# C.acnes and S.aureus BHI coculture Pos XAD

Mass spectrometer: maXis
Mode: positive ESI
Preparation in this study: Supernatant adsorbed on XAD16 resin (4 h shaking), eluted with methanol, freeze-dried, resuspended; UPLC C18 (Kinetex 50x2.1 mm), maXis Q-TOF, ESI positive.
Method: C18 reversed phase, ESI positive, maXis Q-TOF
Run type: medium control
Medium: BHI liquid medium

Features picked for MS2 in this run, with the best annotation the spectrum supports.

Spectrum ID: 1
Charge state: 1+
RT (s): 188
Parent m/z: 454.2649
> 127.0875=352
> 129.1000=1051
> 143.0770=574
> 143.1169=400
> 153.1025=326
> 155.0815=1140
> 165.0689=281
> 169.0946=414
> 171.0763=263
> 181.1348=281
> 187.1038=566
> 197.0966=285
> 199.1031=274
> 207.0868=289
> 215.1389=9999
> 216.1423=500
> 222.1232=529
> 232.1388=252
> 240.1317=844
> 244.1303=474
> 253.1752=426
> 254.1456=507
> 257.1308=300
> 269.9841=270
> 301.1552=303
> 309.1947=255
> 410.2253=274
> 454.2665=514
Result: Likely formula C21H35N5O6 ([M+H]+, ion C21H36N5O6+). Class: Polypeptides. Confidence 0.93.
Chance of each structure for C21H35N5O6 [M+H]+: 22% CC(C)C(NC(=O)C1CCCN1C(=O)C(CCCCN)NC(=O)C1CCC(=O)N1)C(=O)O (in silico) | 78% other
Annotated peaks: m/z 215.1389 C10H19N2O3+ | m/z 240.1317 C11H18N3O3+ | m/z 253.1752 C10H25N2O5+ | m/z 454.2665 C21H36N5O6+ precursor

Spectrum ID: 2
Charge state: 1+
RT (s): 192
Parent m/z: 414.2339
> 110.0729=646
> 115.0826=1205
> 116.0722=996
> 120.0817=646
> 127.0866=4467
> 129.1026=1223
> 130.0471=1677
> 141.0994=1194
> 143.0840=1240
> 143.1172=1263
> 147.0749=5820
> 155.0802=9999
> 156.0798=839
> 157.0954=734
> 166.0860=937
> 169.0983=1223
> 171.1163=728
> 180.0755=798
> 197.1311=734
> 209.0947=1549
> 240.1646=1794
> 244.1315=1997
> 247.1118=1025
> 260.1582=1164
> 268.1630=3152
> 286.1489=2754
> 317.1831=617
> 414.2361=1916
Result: Likely formula C18H31N5O6 ([M+H]+, ion C18H32N5O6+). Class: Polypeptides. Confidence 0.93.
Chance of each structure for C18H31N5O6 [M+H]+: 19% CC(C)CC(NC(=O)CNC(=O)C1CCCN1)C(=O)NC(CCC(N)=O)C(=O)O | 5% CCC(C)C(NC(=O)CNC(=O)C1CCCN1)C(=O)NC(CCC(N)=O)C(=O)O (in silico) | 76% other
Annotated peaks: m/z 127.0866 C6H11N2O+ | m/z 143.0840 C11H11+ | m/z 143.1172 C7H15N2O+ | m/z 147.0749 C5H11N2O3+ | m/z 155.0802 C7H11N2O2+ | m/z 156.0798 C11H10N+ | m/z 157.0954 C7H13N2O2+ | m/z 166.0860 C9H12NO2+ | m/z 171.1163 C13H15+ | m/z 180.0755 C8H10N3O2+ | m/z 197.1311 C15H17+ | m/z 209.0947 C15H13O+ | m/z 240.1646 C7H22N5O4+ | m/z 244.1315 C15H18NO2+ | m/z 260.1582 C11H22N3O4+ | m/z 268.1630 C13H22N3O3+ | m/z 286.1489 C11H20N5O4+ | m/z 414.2361 C18H32N5O6+ precursor

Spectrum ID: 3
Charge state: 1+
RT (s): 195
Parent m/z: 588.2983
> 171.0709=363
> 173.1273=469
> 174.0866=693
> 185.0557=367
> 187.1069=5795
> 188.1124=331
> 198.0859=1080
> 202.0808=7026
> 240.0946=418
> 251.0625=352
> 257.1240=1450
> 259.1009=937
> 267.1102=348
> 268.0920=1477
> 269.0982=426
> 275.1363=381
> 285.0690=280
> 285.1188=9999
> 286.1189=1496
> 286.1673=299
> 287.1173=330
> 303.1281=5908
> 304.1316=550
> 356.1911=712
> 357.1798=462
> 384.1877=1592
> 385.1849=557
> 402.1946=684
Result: Likely formula C24H41N7O10 ([M+H]+, ion C24H42N7O10+). Class: Carboxylic acids and derivatives. Confidence 0.96.
Annotated peaks: m/z 173.1273 C8H17N2O2+ | m/z 174.0866 C6H12N3O3+ | m/z 187.1069 C8H15N2O3+ | m/z 198.0859 C8H12N3O3+ | m/z 202.0808 C7H12N3O4+ | m/z 384.1877 C21H26N3O4+ | m/z 385.1849 C19H29O8+ | m/z 402.1946 C16H28N5O7+

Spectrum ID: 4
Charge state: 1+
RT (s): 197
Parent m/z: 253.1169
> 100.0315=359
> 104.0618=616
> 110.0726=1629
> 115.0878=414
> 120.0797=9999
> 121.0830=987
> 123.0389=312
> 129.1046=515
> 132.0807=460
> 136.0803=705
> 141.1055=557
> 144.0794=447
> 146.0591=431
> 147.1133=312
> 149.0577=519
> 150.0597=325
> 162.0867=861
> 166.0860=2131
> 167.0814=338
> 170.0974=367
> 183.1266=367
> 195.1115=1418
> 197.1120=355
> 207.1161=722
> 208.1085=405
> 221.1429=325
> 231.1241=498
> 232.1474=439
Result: Likely formula C12H16N2O4 ([M+H]+, ion C12H17N2O4+). Class: Carboxylic acids and derivatives. Confidence 0.95.
Chance of each structure for C12H16N2O4 [M+H]+: 17% Ser-phe, NC(CO)C(=O)NC(Cc1ccccc1)C(=O)O | 83% other
Annotated peaks: m/z 120.0797 C8H10N+ | m/z 132.0807 C9H10N+ | m/z 144.0794 C10H10N+ | m/z 146.0591 C9H8NO+ | m/z 149.0577 C9H9O2+ | m/z 166.0860 C9H12NO2+ loss of C3H5NO2 | m/z 195.1115 C10H15N2O2+ loss of C2H2O2

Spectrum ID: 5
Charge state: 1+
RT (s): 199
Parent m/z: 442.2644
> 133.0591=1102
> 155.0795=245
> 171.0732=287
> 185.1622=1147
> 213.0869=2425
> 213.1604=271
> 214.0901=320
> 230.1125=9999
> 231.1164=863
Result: Likely formula C20H35N5O6 ([M+H]+, ion C20H36N5O6+). Confidence 1.00.
Chance of each structure for C20H35N5O6 [M+H]+: 10% CCC(C)C(N)C(=O)NC(C(=O)N1CCCC1C(=O)NC(CC(N)=O)C(=O)O)C(C)C (in silico) | 7% CC(C)CC(N)C(=O)NC(C(=O)N1CCCC1C(=O)NC(CC(N)=O)C(=O)O)C(C)C (in silico) | 83% other
Annotated peaks: m/z 133.0591 C4H9N2O3+ | m/z 213.0869 C12H11N3O+• | m/z 230.1125 C9H16N3O4+

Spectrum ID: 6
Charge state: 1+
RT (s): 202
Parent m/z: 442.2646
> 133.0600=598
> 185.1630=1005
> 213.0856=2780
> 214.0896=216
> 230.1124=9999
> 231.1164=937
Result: Likely formula C20H35N5O6 ([M+H]+, ion C20H36N5O6+). Confidence 1.00.
Chance of each structure for C20H35N5O6 [M+H]+: 10% CCC(C)C(N)C(=O)NC(C(=O)N1CCCC1C(=O)NC(CC(N)=O)C(=O)O)C(C)C (in silico) | 7% CC(C)CC(N)C(=O)NC(C(=O)N1CCCC1C(=O)NC(CC(N)=O)C(=O)O)C(C)C (in silico) | 83% other
Annotated peaks: m/z 133.0600 C4H9N2O3+ | m/z 185.1630 C10H21N2O+ | m/z 213.0856 C9H13N2O4+ | m/z 230.1124 C9H16N3O4+

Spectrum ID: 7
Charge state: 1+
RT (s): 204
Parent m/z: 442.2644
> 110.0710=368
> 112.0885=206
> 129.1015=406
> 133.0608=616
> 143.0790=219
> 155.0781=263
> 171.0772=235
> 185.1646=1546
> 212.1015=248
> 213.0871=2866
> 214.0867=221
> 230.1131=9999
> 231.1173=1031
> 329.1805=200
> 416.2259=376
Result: Likely formula C20H35N5O6 ([M+H]+, ion C20H36N5O6+). Confidence 0.97.
Chance of each structure for C20H35N5O6 [M+H]+: 10% CCC(C)C(N)C(=O)NC(C(=O)N1CCCC1C(=O)NC(CC(N)=O)C(=O)O)C(C)C (in silico) | 7% CC(C)CC(N)C(=O)NC(C(=O)N1CCCC1C(=O)NC(CC(N)=O)C(=O)O)C(C)C (in silico) | 83% other
Annotated peaks: m/z 129.1015 C6H13N2O+ | m/z 133.0608 C4H9N2O3+ | m/z 185.1646 C10H21N2O+ | m/z 213.0871 C12H11N3O+•

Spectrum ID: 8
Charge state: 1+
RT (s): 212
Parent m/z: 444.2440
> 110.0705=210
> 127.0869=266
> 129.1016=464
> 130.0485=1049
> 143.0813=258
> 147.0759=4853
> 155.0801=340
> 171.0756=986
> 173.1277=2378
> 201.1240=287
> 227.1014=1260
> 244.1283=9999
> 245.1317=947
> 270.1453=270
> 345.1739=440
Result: Likely formula C19H33N5O7 ([M+H]+, ion C19H34N5O7+). Confidence 0.98.
Chance of each structure for C19H33N5O7 [M+H]+: 13% CCC(C)C(NC(=O)C(N)CO)C(=O)N1CCCC1C(=O)NC(CCC(N)=O)C(=O)O (in silico) | 6% CC(C)CC(NC(=O)C(N)CO)C(=O)N1CCCC1C(=O)NC(CCC(N)=O)C(=O)O (in silico) | 81% other
Annotated peaks: m/z 129.1016 C6H13N2O+ | m/z 130.0485 C5H8NO3+ | m/z 147.0759 C5H11N2O3+ | m/z 171.0756 C7H11N2O3+ | m/z 173.1277 C8H17N2O2+ | m/z 227.1014 C10H15N2O4+ | m/z 244.1283 C10H18N3O4+ | m/z 345.1739 C14H25N4O6+ loss of C5H9NO

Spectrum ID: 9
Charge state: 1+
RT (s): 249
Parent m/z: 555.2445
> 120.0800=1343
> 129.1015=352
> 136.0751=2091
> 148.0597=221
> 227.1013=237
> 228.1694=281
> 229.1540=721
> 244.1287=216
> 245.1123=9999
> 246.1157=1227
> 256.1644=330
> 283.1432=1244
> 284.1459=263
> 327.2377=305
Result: Likely formula C28H34N4O8 ([M+H]+, ion C28H35N4O8+). Class: Polypeptides. Confidence 0.97.
Chance of each structure for C28H34N4O8 [M+H]+: 20% NC(Cc1ccccc1)C(=O)NC(Cc1ccc(O)cc1)C(=O)N1CCCC1C(=O)NC(CCC(=O)O)C(=O)O (in silico) | 3% NC(Cc1ccc(O)cc1)C(=O)NC(Cc1ccccc1)C(=O)N1CCCC1C(=O)NC(CCC(=O)O)C(=O)O (in silico) | 77% other
Annotated peaks: m/z 120.0800 C8H10N+ | m/z 136.0751 C8H10NO+ | m/z 229.1540 C11H21N2O3+ | m/z 245.1123 C10H17N2O5+ | m/z 283.1432 C17H19N2O2+

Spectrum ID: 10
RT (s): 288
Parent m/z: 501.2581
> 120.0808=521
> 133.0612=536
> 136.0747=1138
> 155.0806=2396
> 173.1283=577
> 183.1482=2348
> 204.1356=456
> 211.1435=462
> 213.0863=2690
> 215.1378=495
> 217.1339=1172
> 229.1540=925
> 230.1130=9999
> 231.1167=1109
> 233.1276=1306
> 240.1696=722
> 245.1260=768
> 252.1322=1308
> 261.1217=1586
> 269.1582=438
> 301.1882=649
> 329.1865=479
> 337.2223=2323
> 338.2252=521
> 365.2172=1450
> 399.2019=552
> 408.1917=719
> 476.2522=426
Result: Unknown.

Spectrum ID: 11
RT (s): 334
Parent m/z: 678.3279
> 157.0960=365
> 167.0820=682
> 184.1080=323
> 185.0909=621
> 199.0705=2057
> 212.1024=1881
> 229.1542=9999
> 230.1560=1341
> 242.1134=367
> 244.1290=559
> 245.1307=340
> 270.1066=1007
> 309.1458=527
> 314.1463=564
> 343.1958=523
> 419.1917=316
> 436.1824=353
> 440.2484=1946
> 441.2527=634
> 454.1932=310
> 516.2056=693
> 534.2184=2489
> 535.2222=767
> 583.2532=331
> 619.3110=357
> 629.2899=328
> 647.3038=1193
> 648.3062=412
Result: Unknown.

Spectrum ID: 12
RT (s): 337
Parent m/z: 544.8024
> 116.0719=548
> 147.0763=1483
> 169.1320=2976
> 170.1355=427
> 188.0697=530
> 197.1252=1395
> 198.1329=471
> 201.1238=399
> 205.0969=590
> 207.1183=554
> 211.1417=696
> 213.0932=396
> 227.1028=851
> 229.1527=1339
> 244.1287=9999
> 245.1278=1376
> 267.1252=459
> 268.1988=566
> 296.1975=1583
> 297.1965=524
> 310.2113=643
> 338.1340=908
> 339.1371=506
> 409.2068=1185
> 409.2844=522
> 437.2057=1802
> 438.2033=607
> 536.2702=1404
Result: Unknown.

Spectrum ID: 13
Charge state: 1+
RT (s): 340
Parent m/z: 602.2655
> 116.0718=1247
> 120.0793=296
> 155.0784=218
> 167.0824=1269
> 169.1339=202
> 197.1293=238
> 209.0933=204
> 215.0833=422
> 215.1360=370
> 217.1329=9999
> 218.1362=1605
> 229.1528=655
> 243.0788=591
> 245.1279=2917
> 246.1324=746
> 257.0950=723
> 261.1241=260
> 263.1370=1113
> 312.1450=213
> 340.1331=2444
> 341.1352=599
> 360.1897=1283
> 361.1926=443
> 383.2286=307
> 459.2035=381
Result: Likely formula C29H39N5O7S ([M+H]+, ion C29H40N5O7S+). Confidence 0.96.
Chance of each structure for C29H39N5O7S [M+H]+: 22% CSCCC(NC(=O)C1CCC(=O)N1)C(=O)N1CCCC1C(=O)NC(Cc1ccccc1)C(=O)N1CCCC1C(=O)O (in silico) | 78% other
Annotated peaks: m/z 217.1329 C13H17N2O+ | m/z 229.1528 C11H21N2O3+ | m/z 245.1279 C14H17N2O2+ | m/z 263.1370 C14H19N2O3+ | m/z 340.1331 C20H22NO2S+

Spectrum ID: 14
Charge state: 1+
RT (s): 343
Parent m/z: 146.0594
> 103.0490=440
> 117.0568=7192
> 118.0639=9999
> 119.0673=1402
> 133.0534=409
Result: Ion formula C9H8NO+; adduct and structure open. Confidence 1.00.
Annotated peaks: m/z 117.0568 C8H7N+• | m/z 118.0639 C8H8N+ loss of CO

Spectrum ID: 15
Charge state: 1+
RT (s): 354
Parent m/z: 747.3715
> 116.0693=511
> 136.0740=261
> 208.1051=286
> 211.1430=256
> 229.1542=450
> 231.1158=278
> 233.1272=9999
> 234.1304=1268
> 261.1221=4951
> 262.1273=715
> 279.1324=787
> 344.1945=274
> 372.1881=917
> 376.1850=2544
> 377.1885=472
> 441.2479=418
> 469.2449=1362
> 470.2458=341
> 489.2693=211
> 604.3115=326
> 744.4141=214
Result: Likely formula C39H50N6O9 ([M+H]+, ion C39H51N6O9+). Class: Polypeptides. Confidence 0.96.
Annotated peaks: m/z 116.0693 C5H10NO2+ | m/z 229.1542 C11H21N2O3+ | m/z 233.1272 C13H17N2O2+ | m/z 261.1221 C14H17N2O3+ | m/z 372.1881 C20H26N3O4+ | m/z 376.1850 C19H26N3O5+ | m/z 469.2449 C30H33N2O3+

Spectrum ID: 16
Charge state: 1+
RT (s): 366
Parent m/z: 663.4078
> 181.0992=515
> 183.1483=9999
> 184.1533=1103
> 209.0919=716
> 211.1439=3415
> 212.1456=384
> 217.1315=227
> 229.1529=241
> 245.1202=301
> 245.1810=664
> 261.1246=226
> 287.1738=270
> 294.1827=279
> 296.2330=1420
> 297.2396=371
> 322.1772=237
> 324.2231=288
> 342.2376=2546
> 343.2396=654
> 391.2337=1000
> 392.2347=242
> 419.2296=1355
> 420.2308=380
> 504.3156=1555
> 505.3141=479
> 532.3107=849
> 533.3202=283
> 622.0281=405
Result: Likely formula C33H54N6O8 ([M+H]+, ion C33H55N6O8+). Class: Polypeptides. Confidence 0.97.
Annotated peaks: m/z 181.0992 C14H13+ | m/z 183.1483 C10H19N2O+ | m/z 209.0919 C10H13N2O3+ | m/z 211.1439 C11H19N2O2+ | m/z 419.2296 C23H33NO6+•

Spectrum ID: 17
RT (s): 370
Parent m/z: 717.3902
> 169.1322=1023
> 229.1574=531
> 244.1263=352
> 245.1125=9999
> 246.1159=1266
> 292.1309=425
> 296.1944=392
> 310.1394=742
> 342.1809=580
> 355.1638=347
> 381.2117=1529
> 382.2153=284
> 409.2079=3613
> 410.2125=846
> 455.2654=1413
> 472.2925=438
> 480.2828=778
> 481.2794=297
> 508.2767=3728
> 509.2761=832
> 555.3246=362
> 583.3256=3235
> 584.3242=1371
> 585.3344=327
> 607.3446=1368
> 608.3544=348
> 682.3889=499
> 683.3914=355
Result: Unassigned.

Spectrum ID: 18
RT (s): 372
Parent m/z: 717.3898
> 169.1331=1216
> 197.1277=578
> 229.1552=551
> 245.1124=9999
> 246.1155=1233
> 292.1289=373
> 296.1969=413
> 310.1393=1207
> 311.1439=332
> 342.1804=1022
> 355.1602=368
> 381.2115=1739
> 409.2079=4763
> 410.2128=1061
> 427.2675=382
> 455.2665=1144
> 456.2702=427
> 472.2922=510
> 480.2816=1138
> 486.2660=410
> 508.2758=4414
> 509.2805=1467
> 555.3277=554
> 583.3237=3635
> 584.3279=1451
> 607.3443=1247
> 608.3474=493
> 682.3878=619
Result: No annotation.

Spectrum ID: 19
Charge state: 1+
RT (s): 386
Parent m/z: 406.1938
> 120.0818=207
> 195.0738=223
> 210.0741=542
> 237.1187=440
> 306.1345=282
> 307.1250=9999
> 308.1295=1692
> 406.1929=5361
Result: Likely formula C18H29N3O6 ([M+Na]+, ion C18H29N3NaO6+). Confidence 0.99.
Annotated peaks: m/z 210.0741 C10H12NO4+ | m/z 237.1187 C10H18N2NaO3+ | m/z 406.1929 C18H29N3NaO6+ precursor

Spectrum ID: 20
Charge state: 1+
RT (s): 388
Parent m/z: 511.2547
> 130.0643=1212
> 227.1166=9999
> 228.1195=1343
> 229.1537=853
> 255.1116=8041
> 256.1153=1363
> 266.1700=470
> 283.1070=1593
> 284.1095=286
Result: Likely formula C27H34N4O6 ([M+H]+, ion C27H35N4O6+). Confidence 0.95.
Annotated peaks: m/z 130.0643 C9H8N+ | m/z 227.1166 C14H15N2O+ | m/z 229.1537 C11H21N2O3+ | m/z 255.1116 C15H15N2O2+ | m/z 266.1700 C10H24N3O5+ | m/z 283.1070 C16H15N2O3+

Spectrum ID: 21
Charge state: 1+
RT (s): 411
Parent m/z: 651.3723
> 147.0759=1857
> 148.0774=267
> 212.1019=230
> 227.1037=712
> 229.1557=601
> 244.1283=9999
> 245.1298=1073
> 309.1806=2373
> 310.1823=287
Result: Ion formula C31H51N6O9+; adduct and structure open. Confidence 0.95.
Annotated peaks: m/z 147.0759 C5H11N2O3+ | m/z 244.1283 C10H18N3O4+

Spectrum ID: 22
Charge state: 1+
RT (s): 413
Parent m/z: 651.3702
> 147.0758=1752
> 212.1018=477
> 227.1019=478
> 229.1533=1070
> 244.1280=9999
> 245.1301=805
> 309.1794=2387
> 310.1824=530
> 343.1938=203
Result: Ion formula C31H51N6O9+; adduct and structure open. Confidence 0.95.
Annotated peaks: m/z 147.0758 C5H11N2O3+ | m/z 212.1018 C9H14N3O3+ | m/z 229.1533 C11H21N2O3+ | m/z 244.1280 C10H18N3O4+
